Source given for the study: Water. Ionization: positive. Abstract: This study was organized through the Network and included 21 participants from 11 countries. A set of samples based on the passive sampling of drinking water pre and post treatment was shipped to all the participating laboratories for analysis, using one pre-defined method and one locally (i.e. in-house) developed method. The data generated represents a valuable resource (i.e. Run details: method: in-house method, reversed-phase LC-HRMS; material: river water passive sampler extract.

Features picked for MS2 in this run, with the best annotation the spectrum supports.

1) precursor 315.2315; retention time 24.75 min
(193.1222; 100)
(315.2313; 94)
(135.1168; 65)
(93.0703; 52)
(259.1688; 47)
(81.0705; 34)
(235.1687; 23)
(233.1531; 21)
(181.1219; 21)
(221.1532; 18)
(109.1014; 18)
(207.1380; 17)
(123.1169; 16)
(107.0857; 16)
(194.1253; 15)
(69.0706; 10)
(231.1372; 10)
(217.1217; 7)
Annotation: Likely formula C21H30O2 ([M+H]+, ion C21H31O2+).
Candidates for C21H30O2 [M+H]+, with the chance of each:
  delta9-Tetrahydrocannabinol, CCCCCc1cc(O)c2c(c1)OC(C)(C)C1CCC(C)=CC21: 0.21
  Cannabidiol, C=C(C)C1CCC(C)=CC1c1c(O)cc(CCCCC)cc1O: 0.19
  Isotetrahydrocannabinol, C=C(C)C1CCC2(C)CC1c1c(O)cc(CCCCC)cc1O2: 0.04
  C=C(C)C1CCC=C(C)C1c1c(O)cc(CCCCC)cc1O: 0.04
  CC=CC1CCC(C)=CC1c1c(O)cc(CCCCC)cc1O: 0.04
  none of these: 0.48
Annotated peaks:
  m/z 69.0706 C5H9+
  m/z 81.0705 C6H9+
  m/z 93.0703 C7H9+
  m/z 107.0857 C8H11+
  m/z 109.1014 C8H13+
  m/z 123.1169 C9H15+
  m/z 135.1168 C10H15+
  m/z 181.1219 C11H17O2+
  m/z 193.1222 C12H17O2+
  m/z 207.1380 C13H19O2+
  m/z 217.1217 C14H17O2+ (loss of C7H14)
  m/z 221.1532 C14H21O2+ (loss of C7H10)
  m/z 231.1372 C15H19O2+ (loss of C6H12)
  m/z 233.1531 C15H21O2+ (loss of C6H10)
  m/z 235.1687 C15H23O2+ (loss of C6H8)
  m/z 259.1688 C17H23O2+ (loss of C4H8)
  m/z 315.2313 C21H31O2+ (precursor)

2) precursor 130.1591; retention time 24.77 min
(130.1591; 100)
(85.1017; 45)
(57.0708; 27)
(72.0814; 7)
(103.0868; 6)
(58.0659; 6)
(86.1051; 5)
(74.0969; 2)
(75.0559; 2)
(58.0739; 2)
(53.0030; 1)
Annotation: Ion formula C8H20N+; adduct and structure open. Likely class: Organonitrogen compounds.
Annotated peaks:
  m/z 57.0708 C4H9+ (loss of C4H11N)
  m/z 58.0659 C3H8N+ (loss of C5H12)
  m/z 72.0814 C4H10N+ (loss of C4H10)
  m/z 74.0969 C4H12N+ (loss of C4H8)
  m/z 85.1017 C6H13+ (loss of C2H7N)
  m/z 130.1591 C8H20N+ (precursor)

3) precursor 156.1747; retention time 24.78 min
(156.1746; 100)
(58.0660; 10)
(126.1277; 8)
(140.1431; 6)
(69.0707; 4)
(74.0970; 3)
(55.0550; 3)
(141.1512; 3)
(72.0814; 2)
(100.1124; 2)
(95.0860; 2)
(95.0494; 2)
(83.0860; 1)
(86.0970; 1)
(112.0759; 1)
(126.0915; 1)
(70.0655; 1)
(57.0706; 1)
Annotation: Ion formula C10H22N+; adduct and structure open.
Candidates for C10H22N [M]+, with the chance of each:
  1,1,4,4-tetramethylazepan-1-ium, CC1(C)CCC[N+](C)(C)CC1: 0.10
  1,1,2,2,3,3-hexamethylpyrrolidin-1-ium, CC1(C)CC[N+](C)(C)C1(C)C: 0.04
  none of these: 0.86
Annotated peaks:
  m/z 55.0550 C4H7+
  m/z 57.0706 C4H9+ (loss of C6H13N)
  m/z 58.0660 C3H8N+ (loss of C7H14)
  m/z 69.0707 C5H9+ (loss of C5H13N)
  m/z 70.0655 C4H8N+ (loss of C6H14)
  m/z 72.0814 C4H10N+ (loss of C6H12)
  m/z 74.0970 C4H12N+ (loss of C6H10)
  m/z 83.0860 C6H11+ (loss of C4H11N)
  m/z 86.0970 C5H12N+ (loss of C5H10)
  m/z 100.1124 C6H14N+ (loss of C4H8)
  m/z 126.1277 C8H16N+ (loss of C2H6)
  m/z 140.1431 C9H18N+ (loss of CH4)
  m/z 156.1746 C10H22N+ (precursor)

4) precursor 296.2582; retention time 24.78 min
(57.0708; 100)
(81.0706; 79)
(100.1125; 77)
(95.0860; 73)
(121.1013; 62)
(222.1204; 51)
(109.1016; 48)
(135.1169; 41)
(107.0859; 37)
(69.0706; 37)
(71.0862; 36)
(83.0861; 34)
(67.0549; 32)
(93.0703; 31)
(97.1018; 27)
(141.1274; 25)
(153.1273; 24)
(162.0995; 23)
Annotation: Ion formula C18H34NO2+; adduct and structure open.
Annotated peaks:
  m/z 57.0708 C4H9+
  m/z 67.0549 C5H7+
  m/z 69.0706 C5H9+
  m/z 71.0862 C5H11+
  m/z 81.0706 C6H9+
  m/z 83.0861 C6H11+
  m/z 93.0703 C7H9+
  m/z 95.0860 C7H11+
  m/z 97.1018 C7H13+
  m/z 100.1125 C6H14N+
  m/z 107.0859 C8H11+
  m/z 109.1016 C8H13+
  m/z 121.1013 C9H13+
  m/z 135.1169 C10H15+
  m/z 141.1274 C9H17O+
  m/z 153.1273 C10H17O+

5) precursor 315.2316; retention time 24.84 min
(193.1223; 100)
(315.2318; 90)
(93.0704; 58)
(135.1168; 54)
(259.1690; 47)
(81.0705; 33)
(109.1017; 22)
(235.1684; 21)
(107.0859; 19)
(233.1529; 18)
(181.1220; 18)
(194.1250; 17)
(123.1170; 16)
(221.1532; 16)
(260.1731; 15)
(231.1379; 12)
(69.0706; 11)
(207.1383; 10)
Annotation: Likely formula C21H30O2 ([M+H]+, ion C21H31O2+).
Candidates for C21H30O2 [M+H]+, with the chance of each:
  delta9-Tetrahydrocannabinol, CCCCCc1cc(O)c2c(c1)OC(C)(C)C1CCC(C)=CC21: 0.21
  Cannabidiol, C=C(C)C1CCC(C)=CC1c1c(O)cc(CCCCC)cc1O: 0.19
  Isotetrahydrocannabinol, C=C(C)C1CCC2(C)CC1c1c(O)cc(CCCCC)cc1O2: 0.04
  C=C(C)C1CCC=C(C)C1c1c(O)cc(CCCCC)cc1O: 0.04
  CC=CC1CCC(C)=CC1c1c(O)cc(CCCCC)cc1O: 0.04
  none of these: 0.48
Annotated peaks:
  m/z 69.0706 C5H9+
  m/z 81.0705 C6H9+
  m/z 93.0704 C7H9+
  m/z 107.0859 C8H11+
  m/z 109.1017 C8H13+
  m/z 123.1170 C9H15+
  m/z 135.1168 C10H15+
  m/z 181.1220 C11H17O2+
  m/z 193.1223 C12H17O2+
  m/z 207.1383 C13H19O2+
  m/z 221.1532 C14H21O2+ (loss of C7H10)
  m/z 231.1379 C15H19O2+ (loss of C6H12)
  m/z 233.1529 C15H21O2+ (loss of C6H10)
  m/z 235.1684 C15H23O2+ (loss of C6H8)
  m/z 259.1690 C17H23O2+ (loss of C4H8)
  m/z 315.2318 C21H31O2+ (precursor)

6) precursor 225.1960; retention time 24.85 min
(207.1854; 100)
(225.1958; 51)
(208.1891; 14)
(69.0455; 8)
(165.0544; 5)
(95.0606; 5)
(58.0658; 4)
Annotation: Likely formula C13H24N2O ([M+H]+, ion C13H25N2O+).
Candidates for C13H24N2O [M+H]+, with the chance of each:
  1-(1H-imidazol-2-yl)decan-1-ol, CCCCCCCCCC(O)c1ncc[nH]1: 0.36
  1-(1H-imidazol-2-yl)decan-2-ol, CCCCCCCCC(O)Cc1ncc[nH]1: 0.12
  CCCCCCCCCC(O)c1cnc[nH]1 (in silico): 0.04
  none of these: 0.48
Annotated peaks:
  m/z 58.0658 C3H8N+
  m/z 69.0455 C3H5N2+
  m/z 95.0606 C5H7N2+
  m/z 207.1854 C13H23N2+ (loss of H2O)
  m/z 225.1958 C13H25N2O+ (precursor)

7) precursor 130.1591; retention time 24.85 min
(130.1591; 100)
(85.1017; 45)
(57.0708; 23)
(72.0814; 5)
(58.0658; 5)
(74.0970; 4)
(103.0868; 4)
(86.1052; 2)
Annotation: Ion formula C8H20N+; adduct and structure open.
Annotated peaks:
  m/z 57.0708 C4H9+ (loss of C4H11N)
  m/z 58.0658 C3H8N+ (loss of C5H12)
  m/z 72.0814 C4H10N+ (loss of C4H10)
  m/z 74.0970 C4H12N+ (loss of C4H8)
  m/z 85.1017 C6H13+ (loss of C2H7N)
  m/z 130.1591 C8H20N+ (precursor)

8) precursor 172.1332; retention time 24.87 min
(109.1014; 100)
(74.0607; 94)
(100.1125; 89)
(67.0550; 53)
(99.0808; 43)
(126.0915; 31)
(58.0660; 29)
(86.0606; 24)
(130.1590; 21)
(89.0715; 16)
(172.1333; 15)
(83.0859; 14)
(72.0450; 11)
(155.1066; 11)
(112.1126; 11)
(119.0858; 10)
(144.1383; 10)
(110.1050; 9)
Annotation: Ion formula C9H18NO2+; adduct and structure open.
Annotated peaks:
  m/z 67.0550 C5H7+
  m/z 83.0859 C6H11+ (loss of C3H7NO2)
  m/z 99.0808 C6H11O+ (loss of C3H7NO)
  m/z 109.1014 C8H13+ (loss of CH5NO2)
  m/z 119.0858 C9H11+ (loss of 2 H2O + NH3)
  m/z 155.1066 C9H15O2+ (loss of NH3)
  m/z 172.1333 C9H18NO2+ (precursor)

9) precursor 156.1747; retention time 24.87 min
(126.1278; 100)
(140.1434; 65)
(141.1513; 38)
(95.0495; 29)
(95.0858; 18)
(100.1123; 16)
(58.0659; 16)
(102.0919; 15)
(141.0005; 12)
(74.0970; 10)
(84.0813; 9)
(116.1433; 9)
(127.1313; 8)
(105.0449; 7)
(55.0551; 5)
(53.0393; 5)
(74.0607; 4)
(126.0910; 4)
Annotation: Ion formula C10H22N+; adduct and structure open.
Annotated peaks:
  m/z 53.0393 C4H5+
  m/z 55.0551 C4H7+
  m/z 58.0659 C3H8N+ (loss of C7H14)
  m/z 74.0970 C4H12N+ (loss of C6H10)
  m/z 84.0813 C5H10N+ (loss of C5H12)
  m/z 100.1123 C6H14N+ (loss of C4H8)
  m/z 116.1433 C7H18N+ (loss of C3H4)
  m/z 126.1278 C8H16N+ (loss of C2H6)
  m/z 140.1434 C9H18N+ (loss of CH4)

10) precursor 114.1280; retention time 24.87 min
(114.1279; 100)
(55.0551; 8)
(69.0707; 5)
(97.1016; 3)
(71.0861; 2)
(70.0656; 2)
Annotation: Likely formula C7H15N ([M+H]+, ion C7H16N+).
Candidates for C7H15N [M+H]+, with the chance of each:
  Azocane, C1CCCNCCC1: 0.10
  2,6-Dimethylpiperidine, CC1CCCC(C)N1: 0.04
  hept-6-en-1-amine, C=CCCCCCN: 0.03
  N-ethenyl-3-methylbutan-1-amine, C=CNCCC(C)C: 0.03
  none of these: 0.80
Annotated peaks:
  m/z 55.0551 C4H7+ (loss of C3H9N)
  m/z 69.0707 C5H9+ (loss of C2H7N)
  m/z 70.0656 C4H8N+ (loss of C3H8)
  m/z 71.0861 C5H11+ (loss of C2H5N)
  m/z 97.1016 C7H13+ (loss of NH3)
  m/z 114.1279 C7H16N+ (precursor)

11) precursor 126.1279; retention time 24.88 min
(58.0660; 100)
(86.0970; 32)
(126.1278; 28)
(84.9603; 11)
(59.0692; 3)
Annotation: Ion formula C8H16N+; adduct and structure open. May be an in-source fragment.
Annotated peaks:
  m/z 58.0660 C3H8N+ (loss of C5H8)
  m/z 86.0970 C5H12N+ (loss of C3H4)
  m/z 126.1278 C8H16N+ (precursor)

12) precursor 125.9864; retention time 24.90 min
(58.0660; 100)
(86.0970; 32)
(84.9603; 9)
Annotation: Unassigned.

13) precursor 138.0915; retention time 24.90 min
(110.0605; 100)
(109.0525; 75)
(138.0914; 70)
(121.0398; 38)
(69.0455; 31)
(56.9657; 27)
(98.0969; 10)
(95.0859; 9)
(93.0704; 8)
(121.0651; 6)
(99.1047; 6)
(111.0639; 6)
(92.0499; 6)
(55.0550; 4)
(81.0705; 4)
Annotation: Likely formula C8H11NO ([M+H]+, ion C8H12NO+).
Candidates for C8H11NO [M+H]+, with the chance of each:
  4-(ethylamino)phenol, CCNc1ccc(O)cc1: 0.15
  none of these: 0.85
Annotated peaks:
  m/z 92.0499 C6H6N+ (loss of C2H6O)
  m/z 93.0704 C7H9+ (loss of CH3NO)
  m/z 95.0859 C7H11+ (loss of HNCO)
  m/z 109.0525 C6H7NO+•
  m/z 110.0605 C6H8NO+ (loss of C2H4)
  m/z 121.0651 C8H9O+ (loss of NH3)
  m/z 138.0914 C8H12NO+ (precursor)

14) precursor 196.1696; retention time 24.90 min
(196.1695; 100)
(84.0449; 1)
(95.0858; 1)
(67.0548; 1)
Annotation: Ion formula C12H22NO+; adduct and structure open.
Annotated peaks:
  m/z 67.0548 C5H7+
  m/z 84.0449 C4H6NO+
  m/z 95.0858 C7H11+
  m/z 196.1695 C12H22NO+ (precursor)

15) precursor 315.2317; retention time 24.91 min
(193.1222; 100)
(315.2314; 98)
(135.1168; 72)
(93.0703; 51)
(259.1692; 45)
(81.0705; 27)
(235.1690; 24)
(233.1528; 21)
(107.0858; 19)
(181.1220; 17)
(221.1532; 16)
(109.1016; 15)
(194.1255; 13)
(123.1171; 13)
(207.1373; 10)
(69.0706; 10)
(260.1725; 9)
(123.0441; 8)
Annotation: Likely formula C21H30O2 ([M+H]+, ion C21H31O2+).
Candidates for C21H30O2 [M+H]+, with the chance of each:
  delta9-Tetrahydrocannabinol, CCCCCc1cc(O)c2c(c1)OC(C)(C)C1CCC(C)=CC21: 0.21
  Cannabidiol, C=C(C)C1CCC(C)=CC1c1c(O)cc(CCCCC)cc1O: 0.19
  Isotetrahydrocannabinol, C=C(C)C1CCC2(C)CC1c1c(O)cc(CCCCC)cc1O2: 0.04
  C=C(C)C1CCC=C(C)C1c1c(O)cc(CCCCC)cc1O: 0.04
  CC=CC1CCC(C)=CC1c1c(O)cc(CCCCC)cc1O: 0.04
  none of these: 0.48
Annotated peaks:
  m/z 69.0706 C5H9+
  m/z 81.0705 C6H9+
  m/z 93.0703 C7H9+
  m/z 107.0858 C8H11+
  m/z 109.1016 C8H13+
  m/z 123.0441 C7H7O2+
  m/z 123.1171 C9H15+
  m/z 135.1168 C10H15+
  m/z 181.1220 C11H17O2+
  m/z 193.1222 C12H17O2+
  m/z 207.1373 C13H19O2+
  m/z 221.1532 C14H21O2+ (loss of C7H10)
  m/z 233.1528 C15H21O2+ (loss of C6H10)
  m/z 235.1690 C15H23O2+ (loss of C6H8)
  m/z 259.1692 C17H23O2+ (loss of C4H8)
  m/z 315.2314 C21H31O2+ (precursor)

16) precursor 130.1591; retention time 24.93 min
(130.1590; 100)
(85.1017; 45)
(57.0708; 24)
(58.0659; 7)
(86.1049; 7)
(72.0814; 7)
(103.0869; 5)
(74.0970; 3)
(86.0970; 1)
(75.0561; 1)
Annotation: Ion formula C8H20N+; adduct and structure open. Likely class: Organonitrogen compounds.
Annotated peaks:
  m/z 57.0708 C4H9+ (loss of C4H11N)
  m/z 58.0659 C3H8N+ (loss of C5H12)
  m/z 72.0814 C4H10N+ (loss of C4H10)
  m/z 74.0970 C4H12N+ (loss of C4H8)
  m/z 85.1017 C6H13+ (loss of C2H7N)
  m/z 130.1590 C8H20N+ (precursor)

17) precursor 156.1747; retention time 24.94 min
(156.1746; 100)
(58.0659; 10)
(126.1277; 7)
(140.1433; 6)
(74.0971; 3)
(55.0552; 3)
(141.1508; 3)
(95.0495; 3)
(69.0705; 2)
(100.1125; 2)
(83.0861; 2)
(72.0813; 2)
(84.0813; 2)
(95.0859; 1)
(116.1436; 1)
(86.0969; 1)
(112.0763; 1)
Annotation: Ion formula C10H22N+; adduct and structure open.
Candidates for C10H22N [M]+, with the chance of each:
  1,1,4,4-tetramethylazepan-1-ium, CC1(C)CCC[N+](C)(C)CC1: 0.10
  1,1,2,2,3,3-hexamethylpyrrolidin-1-ium, CC1(C)CC[N+](C)(C)C1(C)C: 0.04
  none of these: 0.86
Annotated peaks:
  m/z 58.0659 C3H8N+ (loss of C7H14)
  m/z 69.0705 C5H9+ (loss of C5H13N)
  m/z 72.0813 C4H10N+ (loss of C6H12)
  m/z 74.0971 C4H12N+ (loss of C6H10)
  m/z 83.0861 C6H11+ (loss of C4H11N)
  m/z 84.0813 C5H10N+ (loss of C5H12)
  m/z 86.0969 C5H12N+ (loss of C5H10)
  m/z 100.1125 C6H14N+ (loss of C4H8)
  m/z 116.1436 C7H18N+ (loss of C3H4)
  m/z 126.1277 C8H16N+ (loss of C2H6)
  m/z 140.1433 C9H18N+ (loss of CH4)
  m/z 156.1746 C10H22N+ (precursor)

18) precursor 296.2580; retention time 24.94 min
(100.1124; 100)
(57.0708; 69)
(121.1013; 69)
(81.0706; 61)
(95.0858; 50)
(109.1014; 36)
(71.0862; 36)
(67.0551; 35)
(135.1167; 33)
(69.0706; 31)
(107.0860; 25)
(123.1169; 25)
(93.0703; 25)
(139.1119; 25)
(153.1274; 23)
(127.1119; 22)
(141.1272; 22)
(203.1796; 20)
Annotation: Ion formula C18H34NO2+; adduct and structure open.
Annotated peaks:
  m/z 57.0708 C4H9+
  m/z 67.0551 C5H7+
  m/z 69.0706 C5H9+
  m/z 71.0862 C5H11+
  m/z 81.0706 C6H9+
  m/z 93.0703 C7H9+
  m/z 95.0858 C7H11+
  m/z 100.1124 C6H14N+
  m/z 107.0860 C8H11+
  m/z 109.1014 C8H13+
  m/z 121.1013 C9H13+
  m/z 123.1169 C9H15+
  m/z 127.1119 C8H15O+
  m/z 135.1167 C10H15+
  m/z 139.1119 C9H15O+
  m/z 141.1272 C9H17O+
  m/z 153.1274 C10H17O+
  m/z 203.1796 C15H23+ (loss of C3H11NO2)

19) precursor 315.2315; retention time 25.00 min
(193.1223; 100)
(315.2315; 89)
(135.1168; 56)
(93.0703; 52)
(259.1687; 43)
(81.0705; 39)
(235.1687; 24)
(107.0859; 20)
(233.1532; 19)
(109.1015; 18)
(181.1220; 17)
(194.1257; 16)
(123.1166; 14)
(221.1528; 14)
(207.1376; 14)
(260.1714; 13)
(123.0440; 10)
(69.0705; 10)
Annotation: Ion formula C21H31O2+; adduct and structure open.
Annotated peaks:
  m/z 69.0705 C5H9+
  m/z 81.0705 C6H9+
  m/z 93.0703 C7H9+
  m/z 107.0859 C8H11+
  m/z 109.1015 C8H13+
  m/z 123.0440 C7H7O2+
  m/z 123.1166 C9H15+
  m/z 135.1168 C10H15+
  m/z 181.1220 C11H17O2+
  m/z 193.1223 C12H17O2+
  m/z 207.1376 C13H19O2+
  m/z 221.1528 C14H21O2+ (loss of C7H10)
  m/z 233.1532 C15H21O2+ (loss of C6H10)
  m/z 235.1687 C15H23O2+ (loss of C6H8)
  m/z 259.1687 C17H23O2+ (loss of C4H8)
  m/z 315.2315 C21H31O2+ (precursor)

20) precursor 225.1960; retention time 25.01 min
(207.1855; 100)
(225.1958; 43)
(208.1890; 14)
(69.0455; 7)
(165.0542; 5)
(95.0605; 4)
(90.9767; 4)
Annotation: Likely formula C13H24N2O ([M+H]+, ion C13H25N2O+).
Candidates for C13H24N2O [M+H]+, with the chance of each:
  1-(1H-imidazol-2-yl)decan-1-ol, CCCCCCCCCC(O)c1ncc[nH]1: 0.36
  1-(1H-imidazol-2-yl)decan-2-ol, CCCCCCCCC(O)Cc1ncc[nH]1: 0.12
  CCCCCCCCCC(O)c1cnc[nH]1 (in silico): 0.04
  none of these: 0.48
Annotated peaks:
  m/z 69.0455 C3H5N2+
  m/z 207.1855 C13H23N2+ (loss of H2O)
  m/z 225.1958 C13H25N2O+ (precursor)

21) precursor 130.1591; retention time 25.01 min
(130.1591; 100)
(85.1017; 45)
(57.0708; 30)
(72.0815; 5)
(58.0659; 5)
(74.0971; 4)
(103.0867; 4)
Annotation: Ion formula C8H20N+; adduct and structure open. Likely class: Organonitrogen compounds.
Annotated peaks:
  m/z 57.0708 C4H9+ (loss of C4H11N)
  m/z 58.0659 C3H8N+ (loss of C5H12)
  m/z 72.0815 C4H10N+ (loss of C4H10)
  m/z 74.0971 C4H12N+ (loss of C4H8)
  m/z 85.1017 C6H13+ (loss of C2H7N)
  m/z 130.1591 C8H20N+ (precursor)

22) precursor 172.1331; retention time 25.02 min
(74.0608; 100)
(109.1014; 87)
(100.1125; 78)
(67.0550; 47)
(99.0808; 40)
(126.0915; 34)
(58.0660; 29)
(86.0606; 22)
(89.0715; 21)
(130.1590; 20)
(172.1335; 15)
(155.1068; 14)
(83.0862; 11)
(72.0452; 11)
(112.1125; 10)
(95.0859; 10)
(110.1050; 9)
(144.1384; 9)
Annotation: Ion formula C9H18NO2+; adduct and structure open.
Annotated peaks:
  m/z 67.0550 C5H7+
  m/z 83.0862 C6H11+ (loss of C3H7NO2)
  m/z 95.0859 C7H11+ (loss of C2H7NO2)
  m/z 99.0808 C6H11O+ (loss of C3H7NO)
  m/z 109.1014 C8H13+ (loss of CH5NO2)
  m/z 155.1068 C9H15O2+ (loss of NH3)
  m/z 172.1335 C9H18NO2+ (precursor)

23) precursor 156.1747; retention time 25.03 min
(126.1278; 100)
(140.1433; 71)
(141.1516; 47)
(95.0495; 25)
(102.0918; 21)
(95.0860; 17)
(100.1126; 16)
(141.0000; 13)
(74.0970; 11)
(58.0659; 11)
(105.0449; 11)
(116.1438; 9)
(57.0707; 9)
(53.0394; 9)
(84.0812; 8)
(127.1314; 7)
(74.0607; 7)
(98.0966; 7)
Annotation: Ion formula C10H22N+; adduct and structure open.
Annotated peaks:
  m/z 53.0394 C4H5+
  m/z 57.0707 C4H9+ (loss of C6H13N)
  m/z 58.0659 C3H8N+ (loss of C7H14)
  m/z 74.0970 C4H12N+ (loss of C6H10)
  m/z 84.0812 C5H10N+ (loss of C5H12)
  m/z 98.0966 C6H12N+ (loss of C4H10)
  m/z 100.1126 C6H14N+ (loss of C4H8)
  m/z 116.1438 C7H18N+ (loss of C3H4)
  m/z 126.1278 C8H16N+ (loss of C2H6)
  m/z 140.1433 C9H18N+ (loss of CH4)

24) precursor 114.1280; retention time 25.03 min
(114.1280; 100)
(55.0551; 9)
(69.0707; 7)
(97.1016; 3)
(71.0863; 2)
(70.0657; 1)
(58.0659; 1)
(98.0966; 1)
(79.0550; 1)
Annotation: Likely formula C7H15N ([M+H]+, ion C7H16N+).
Candidates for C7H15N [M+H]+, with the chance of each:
  Azocane, C1CCCNCCC1: 0.10
  2,6-Dimethylpiperidine, CC1CCCC(C)N1: 0.04
  hept-6-en-1-amine, C=CCCCCCN: 0.03
  N-ethenyl-3-methylbutan-1-amine, C=CNCCC(C)C: 0.03
  none of these: 0.80
Annotated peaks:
  m/z 55.0551 C4H7+ (loss of C3H9N)
  m/z 58.0659 C3H8N+ (loss of C4H8)
  m/z 69.0707 C5H9+ (loss of C2H7N)
  m/z 70.0657 C4H8N+ (loss of C3H8)
  m/z 71.0863 C5H11+ (loss of C2H5N)
  m/z 97.1016 C7H13+ (loss of NH3)
  m/z 98.0966 C6H12N+ (loss of CH4)
  m/z 114.1280 C7H16N+ (precursor)

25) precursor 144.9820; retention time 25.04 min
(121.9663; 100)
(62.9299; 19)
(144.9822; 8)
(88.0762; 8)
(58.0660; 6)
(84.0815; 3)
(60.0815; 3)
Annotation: No annotation.

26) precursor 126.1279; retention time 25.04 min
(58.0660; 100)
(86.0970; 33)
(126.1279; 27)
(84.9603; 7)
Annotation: Ion formula C8H16N+; adduct and structure open. May be an in-source fragment.
Annotated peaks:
  m/z 58.0660 C3H8N+ (loss of C5H8)
  m/z 86.0970 C5H12N+ (loss of C3H4)
  m/z 126.1279 C8H16N+ (precursor)

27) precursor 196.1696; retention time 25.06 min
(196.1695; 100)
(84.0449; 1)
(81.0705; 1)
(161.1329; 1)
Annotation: Ion formula C12H22NO+; adduct and structure open.
Candidates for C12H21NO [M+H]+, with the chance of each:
  3-(1-aminoethyl)adamantan-1-ol, CC(N)C12CC3CC(CC(O)(C3)C1)C2: 0.06
  1,3-dimethyl-2-oxatricyclo[5.3.1.03,8]undecan-9-amine, CC12CC(N)C3C(CCCC3(C)O1)C2: 0.05
  none of these: 0.89
Annotated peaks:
  m/z 81.0705 C6H9+
  m/z 84.0449 C4H6NO+
  m/z 161.1329 C12H17+ (loss of H2O + NH3)
  m/z 196.1695 C12H22NO+ (precursor)

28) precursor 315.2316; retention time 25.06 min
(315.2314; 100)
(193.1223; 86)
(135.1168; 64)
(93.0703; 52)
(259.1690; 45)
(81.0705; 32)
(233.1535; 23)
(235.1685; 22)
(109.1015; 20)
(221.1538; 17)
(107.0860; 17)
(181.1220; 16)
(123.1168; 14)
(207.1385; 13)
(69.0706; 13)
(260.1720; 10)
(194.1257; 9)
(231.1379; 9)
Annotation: Likely formula C21H30O2 ([M+H]+, ion C21H31O2+).
Candidates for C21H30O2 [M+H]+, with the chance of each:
  delta9-Tetrahydrocannabinol, CCCCCc1cc(O)c2c(c1)OC(C)(C)C1CCC(C)=CC21: 0.21
  Cannabidiol, C=C(C)C1CCC(C)=CC1c1c(O)cc(CCCCC)cc1O: 0.19
  Isotetrahydrocannabinol, C=C(C)C1CCC2(C)CC1c1c(O)cc(CCCCC)cc1O2: 0.04
  C=C(C)C1CCC=C(C)C1c1c(O)cc(CCCCC)cc1O: 0.04
  CC=CC1CCC(C)=CC1c1c(O)cc(CCCCC)cc1O: 0.04
  none of these: 0.48
Annotated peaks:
  m/z 69.0706 C5H9+
  m/z 81.0705 C6H9+
  m/z 93.0703 C7H9+
  m/z 107.0860 C8H11+
  m/z 109.1015 C8H13+
  m/z 123.1168 C9H15+
  m/z 135.1168 C10H15+
  m/z 181.1220 C11H17O2+
  m/z 193.1223 C12H17O2+
  m/z 207.1385 C13H19O2+
  m/z 221.1538 C14H21O2+ (loss of C7H10)
  m/z 231.1379 C15H19O2+ (loss of C6H12)
  m/z 233.1535 C15H21O2+ (loss of C6H10)
  m/z 235.1685 C15H23O2+ (loss of C6H8)
  m/z 259.1690 C17H23O2+ (loss of C4H8)
  m/z 315.2314 C21H31O2+ (precursor)

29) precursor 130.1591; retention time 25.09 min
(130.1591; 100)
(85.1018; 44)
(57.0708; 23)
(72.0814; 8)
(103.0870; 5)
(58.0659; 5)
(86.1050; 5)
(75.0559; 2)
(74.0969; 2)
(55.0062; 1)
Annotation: Ion formula C8H20N+; adduct and structure open.
Annotated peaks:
  m/z 57.0708 C4H9+ (loss of C4H11N)
  m/z 58.0659 C3H8N+ (loss of C5H12)
  m/z 72.0814 C4H10N+ (loss of C4H10)
  m/z 74.0969 C4H12N+ (loss of C4H8)
  m/z 85.1018 C6H13+ (loss of C2H7N)
  m/z 130.1591 C8H20N+ (precursor)
